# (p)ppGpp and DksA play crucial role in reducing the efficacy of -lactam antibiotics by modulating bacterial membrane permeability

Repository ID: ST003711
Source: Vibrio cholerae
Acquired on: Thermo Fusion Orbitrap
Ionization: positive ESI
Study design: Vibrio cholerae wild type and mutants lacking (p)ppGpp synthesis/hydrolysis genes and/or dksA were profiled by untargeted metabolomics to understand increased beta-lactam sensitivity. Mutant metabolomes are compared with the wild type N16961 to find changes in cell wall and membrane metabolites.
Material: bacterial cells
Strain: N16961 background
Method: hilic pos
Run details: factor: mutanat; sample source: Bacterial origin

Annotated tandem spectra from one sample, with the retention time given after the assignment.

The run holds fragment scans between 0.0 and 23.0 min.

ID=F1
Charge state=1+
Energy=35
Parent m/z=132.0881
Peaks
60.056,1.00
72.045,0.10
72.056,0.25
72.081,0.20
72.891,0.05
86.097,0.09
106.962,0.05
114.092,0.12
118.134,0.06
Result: C3H10N5O+; most likely C3H9N5O as [M+H]+. No structure assigned. RT 420 s.
Possible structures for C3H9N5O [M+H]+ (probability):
- (diaminomethylideneamino)methylurea, NC(=O)NCN=C(N)N (44%)
- N=C(N)N(CO)C(=N)N (in silico) (3%)
- not listed (53%)

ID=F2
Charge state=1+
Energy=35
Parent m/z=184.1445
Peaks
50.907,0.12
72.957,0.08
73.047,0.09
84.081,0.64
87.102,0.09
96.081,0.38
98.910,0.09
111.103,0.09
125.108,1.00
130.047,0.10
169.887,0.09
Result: The ion is C9H18N3O+. Another ion of the same compound would help confirm this. RT 1312 s.
Assigned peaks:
- 125.108 C7H13N2+ (loss of C2H5NO)
- 96.081 C6H10N+ (loss of C3H8N2O)
- 84.081 C5H10N+ (loss of C4H8N2O)

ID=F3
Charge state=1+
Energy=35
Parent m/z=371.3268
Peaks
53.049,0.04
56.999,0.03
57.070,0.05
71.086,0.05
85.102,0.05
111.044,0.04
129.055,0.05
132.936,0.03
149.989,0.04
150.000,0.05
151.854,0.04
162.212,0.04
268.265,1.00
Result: The ion is C21H43N2O3+. RT 84 s.
Assigned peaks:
- 268.265 C17H34NO+ (loss of C4H9NO2)
- 129.055 C6H9O3+
- 85.102 C6H13+
- 71.086 C5H11+
- 57.070 C4H9+

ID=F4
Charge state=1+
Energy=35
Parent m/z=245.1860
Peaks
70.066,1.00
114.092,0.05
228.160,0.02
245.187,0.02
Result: C12H25N2O3+; most likely C12H24N2O3 as [M+H]+. No structure assigned. RT 374 s.
Assigned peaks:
- 245.187 C12H25N2O3+ (precursor)
- 114.092 C6H12NO+ (loss of C6H13NO2)
- 70.066 C4H8N+ (loss of C8H17NO3)

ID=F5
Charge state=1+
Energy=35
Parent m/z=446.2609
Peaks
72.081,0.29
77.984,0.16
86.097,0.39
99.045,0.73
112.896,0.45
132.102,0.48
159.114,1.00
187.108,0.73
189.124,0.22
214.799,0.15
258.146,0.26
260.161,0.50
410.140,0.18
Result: C19H36N5O7+; most likely C19H35N5O7 as [M+H]+. No structure assigned. RT 187 s.
Assigned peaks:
- 260.161 C11H22N3O4+ (loss of C8H14N2O3)
- 258.146 C11H20N3O4+ (loss of C8H16N2O3)
- 189.124 C8H17N2O3+
- 187.108 C8H15N2O3+
- 159.114 C7H15N2O2+
- 132.102 C6H14NO2+
- 99.045 C5H7O2+
- 86.097 C5H12N+
- 72.081 C4H10N+

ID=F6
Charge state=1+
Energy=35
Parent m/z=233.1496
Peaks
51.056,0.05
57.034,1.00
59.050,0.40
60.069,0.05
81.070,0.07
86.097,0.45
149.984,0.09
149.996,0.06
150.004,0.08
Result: The ion is C10H21N2O4+. RT 190 s.
Assigned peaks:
- 86.097 C5H12N+ (loss of C5H9NO4)
- 81.070 C6H9+ (loss of C4H12N2O4)
- 59.050 C3H7O+ (loss of C7H14N2O3)
- 57.034 C3H5O+ (loss of C7H16N2O3)

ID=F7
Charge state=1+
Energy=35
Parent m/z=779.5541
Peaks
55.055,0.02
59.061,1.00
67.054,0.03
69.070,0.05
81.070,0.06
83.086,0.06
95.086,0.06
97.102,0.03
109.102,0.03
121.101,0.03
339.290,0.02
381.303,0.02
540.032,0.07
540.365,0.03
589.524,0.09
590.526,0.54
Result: The ion is C40H80N2O10P+. Another ion of the same compound would help confirm this. RT 61 s.
Assigned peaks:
- 95.086 C7H11+
- 83.086 C6H11+
- 81.070 C6H9+
- 69.070 C5H9+
- 59.061 C2H7N2+

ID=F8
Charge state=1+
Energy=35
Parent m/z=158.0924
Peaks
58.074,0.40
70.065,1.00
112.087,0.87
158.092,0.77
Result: The ion is C6H12N3O2+. RT 345 s.
Possible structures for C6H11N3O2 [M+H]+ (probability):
- 4,6-dimethyl-1,2,5-triazepane-3,7-dione, CC1NC(C)C(O)=NN=C1O (18%)
- not listed (82%)
Assigned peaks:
- 158.092 C6H12N3O2+ (precursor)
- 112.087 C5H10N3+ (loss of CH2O2)
- 70.065 C4H8N+ (loss of C2H4N2O2)

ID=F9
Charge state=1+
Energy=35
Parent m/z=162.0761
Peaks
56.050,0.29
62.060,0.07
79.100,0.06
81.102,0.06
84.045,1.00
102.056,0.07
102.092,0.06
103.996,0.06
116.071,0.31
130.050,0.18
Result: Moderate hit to Glutamic acid gamma methyl ester, O=C(O)C(N)CCC(=O)OC; C6H11NO4 as [M+H]+. The formula is firmer than the structure. RT 320 s.
Assigned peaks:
- 130.050 C5H8NO3+ (loss of CH4O)
- 116.071 C5H10NO2+ (loss of CH2O2)
- 102.056 C4H8NO2+ (loss of C2H4O2)
- 84.045 C4H6NO+ (loss of C2H6O3)
- 56.050 C3H6N+ (loss of C3H6O4)

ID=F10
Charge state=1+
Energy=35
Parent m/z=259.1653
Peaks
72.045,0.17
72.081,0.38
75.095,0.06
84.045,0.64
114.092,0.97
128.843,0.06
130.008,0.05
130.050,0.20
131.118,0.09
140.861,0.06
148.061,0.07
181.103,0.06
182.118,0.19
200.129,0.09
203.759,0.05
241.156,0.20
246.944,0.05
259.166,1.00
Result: C12H23N2O4+; most likely C12H22N2O4 as [M+H]+. No structure assigned. RT 357 s.
Assigned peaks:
- 259.166 C12H23N2O4+ (precursor)
- 241.156 C12H21N2O3+ (loss of H2O)
- 200.129 C10H18NO3+ (loss of C2H5NO)
- 182.118 C10H16NO2+ (loss of C2H7NO2)
- 148.061 C5H10NO4+ (loss of C7H13N)
- 131.118 C6H15N2O+ (loss of C6H8O3)
- 130.050 C5H8NO3+ (loss of C7H15NO)
- 114.092 C6H12NO+ (loss of C6H11NO3)
- 84.045 C4H6NO+ (loss of C8H17NO3)
- 72.081 C4H10N+ (loss of C8H13NO4)
- 72.045 C3H6NO+ (loss of C9H17NO3)

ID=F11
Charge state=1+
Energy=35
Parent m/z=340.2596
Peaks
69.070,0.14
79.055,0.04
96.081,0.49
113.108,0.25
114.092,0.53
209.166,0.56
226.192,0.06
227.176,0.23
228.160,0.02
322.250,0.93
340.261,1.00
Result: The ion is C18H34N3O3+. Likely class: Lactams. RT 85 s.
Assigned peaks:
- 340.261 C18H34N3O3+ (precursor)
- 322.250 C18H32N3O2+ (loss of H2O)
- 227.176 C12H23N2O2+ (loss of C6H11NO)
- 226.192 C12H24N3O+ (loss of C6H10O2)
- 209.166 C12H21N2O+ (loss of C6H13NO2)
- 114.092 C6H12NO+
- 113.108 C6H13N2+
- 96.081 C6H10N+
- 79.055 C6H7+
- 69.070 C5H9+

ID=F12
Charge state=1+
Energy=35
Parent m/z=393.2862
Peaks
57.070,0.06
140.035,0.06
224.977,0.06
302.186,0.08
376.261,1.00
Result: The ion is C21H37N4O3+. RT 1088 s.
Assigned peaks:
- 376.261 C21H34N3O3+ (loss of NH3)
- 140.035 C6H6NO3+
- 57.070 C4H9+

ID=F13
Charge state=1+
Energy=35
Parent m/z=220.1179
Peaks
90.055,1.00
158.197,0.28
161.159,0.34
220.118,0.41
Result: The ion is C9H18NO5+. RT 205 s.
Possible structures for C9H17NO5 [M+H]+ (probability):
- pantothenic acid, CC(C)(CO)C(O)C(=O)NCCC(=O)O (38%)
- not listed (62%)
Assigned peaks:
- 220.118 C9H18NO5+ (precursor)
- 90.055 C3H8NO2+ (loss of C6H10O3)

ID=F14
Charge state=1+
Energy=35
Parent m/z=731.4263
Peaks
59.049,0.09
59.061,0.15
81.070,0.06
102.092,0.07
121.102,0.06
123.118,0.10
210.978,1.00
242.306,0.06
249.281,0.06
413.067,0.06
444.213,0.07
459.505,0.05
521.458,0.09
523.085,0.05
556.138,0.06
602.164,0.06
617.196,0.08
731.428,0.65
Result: Best ion formula, uncertain: C36H69KO10P+. RT 63 s.
Assigned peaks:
- 731.428 C36H69KO10P+ (precursor)
- 521.458 C33H61O4+
- 210.978 C3H9KO6P+
- 123.118 C9H15+
- 121.102 C9H13+
- 81.070 C6H9+
- 59.049 C3H7O+

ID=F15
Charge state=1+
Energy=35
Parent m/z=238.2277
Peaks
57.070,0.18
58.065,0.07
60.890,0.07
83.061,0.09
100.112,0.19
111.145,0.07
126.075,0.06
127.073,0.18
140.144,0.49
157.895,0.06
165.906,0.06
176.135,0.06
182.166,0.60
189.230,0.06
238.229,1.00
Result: The ion is C14H28N3+. RT 193 s.
Assigned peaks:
- 238.229 C14H28N3+ (precursor)
- 182.166 C10H20N3+ (loss of C4H8)
- 140.144 C9H18N+ (loss of C5H10N2)
- 100.112 C6H14N+ (loss of C8H14N2)
- 83.061 C4H7N2+ (loss of C10H21N)
- 58.065 C3H8N+ (loss of C11H20N2)
- 57.070 C4H9+ (loss of C10H19N3)

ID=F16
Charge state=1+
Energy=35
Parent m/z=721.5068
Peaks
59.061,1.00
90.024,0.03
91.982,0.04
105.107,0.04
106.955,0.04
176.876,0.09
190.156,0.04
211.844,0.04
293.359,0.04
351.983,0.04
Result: The ion is C44H70N2O4P+. Another ion of the same compound would help confirm this. RT 1200 s.
Assigned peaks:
- 59.061 C2H7N2+

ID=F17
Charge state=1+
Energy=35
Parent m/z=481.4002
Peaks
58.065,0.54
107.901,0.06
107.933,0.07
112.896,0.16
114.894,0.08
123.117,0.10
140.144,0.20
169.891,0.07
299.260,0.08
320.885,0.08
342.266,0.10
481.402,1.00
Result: C28H53N2O4+; most likely C28H52N2O4 as [M+H]+. No structure assigned. Likely class: Fatty Acyls. RT 313 s.
Possible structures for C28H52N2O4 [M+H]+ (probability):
- Bis(2,2,6,6-tetramethyl-4-piperidyl)sebacate, CC1(C)CC(OC(=O)CCCCCCCCC(=O)OC2CC(C)(C)NC(C)(C)C2)CC(C)(C)N1 (21%)
- CC1(C)CC(OC(=O)C(CCCCCCCC(=O)O)C2CC(C)(C)NC(C)(C)C2)CC(C)(C)N1 (5%)
- not listed (74%)
Assigned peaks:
- 481.402 C28H53N2O4+ (precursor)
- 342.266 C19H36NO4+ (loss of C9H17N)
- 299.260 C18H35O3+ (loss of C10H18N2O)
- 140.144 C9H18N+
- 123.117 C9H15+
- 58.065 C3H8N+

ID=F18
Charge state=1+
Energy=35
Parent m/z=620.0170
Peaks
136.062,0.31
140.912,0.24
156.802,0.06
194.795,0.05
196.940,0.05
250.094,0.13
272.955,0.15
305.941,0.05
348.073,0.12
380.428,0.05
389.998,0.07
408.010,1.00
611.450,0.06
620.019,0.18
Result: The ion is C15H22KN5NaO14P2+. Another ion of the same compound would help confirm this. RT 363 s.
Assigned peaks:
- 620.019 C15H22KN5NaO14P2+ (precursor)
- 136.062 C5H6N5+

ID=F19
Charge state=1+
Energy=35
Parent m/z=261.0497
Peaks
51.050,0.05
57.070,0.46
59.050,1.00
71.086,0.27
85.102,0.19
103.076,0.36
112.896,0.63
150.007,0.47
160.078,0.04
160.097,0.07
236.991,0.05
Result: The ion is C8H10KN6O2+. Another ion of the same compound would help confirm this. RT 191 s.
Assigned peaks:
- 150.007 C4H5KN3O+ (loss of C4H5N3O)
- 59.050 C3H7O+
- 57.070 C4H9+

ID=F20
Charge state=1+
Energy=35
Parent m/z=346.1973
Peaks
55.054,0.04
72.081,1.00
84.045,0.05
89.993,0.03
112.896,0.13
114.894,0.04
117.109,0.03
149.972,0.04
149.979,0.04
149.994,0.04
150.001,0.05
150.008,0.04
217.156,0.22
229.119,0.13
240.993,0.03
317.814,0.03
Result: C15H28N3O6+; most likely C15H27N3O6 as [M+H]+. No structure assigned. Likely class: Carboxylic acids and derivatives. RT 324 s.
Assigned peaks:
- 229.119 C10H17N2O4+ (loss of C5H11NO2)
- 217.156 C10H21N2O3+ (loss of C5H7NO3)
- 84.045 C4H6NO+
- 72.081 C4H10N+
- 55.054 C4H7+
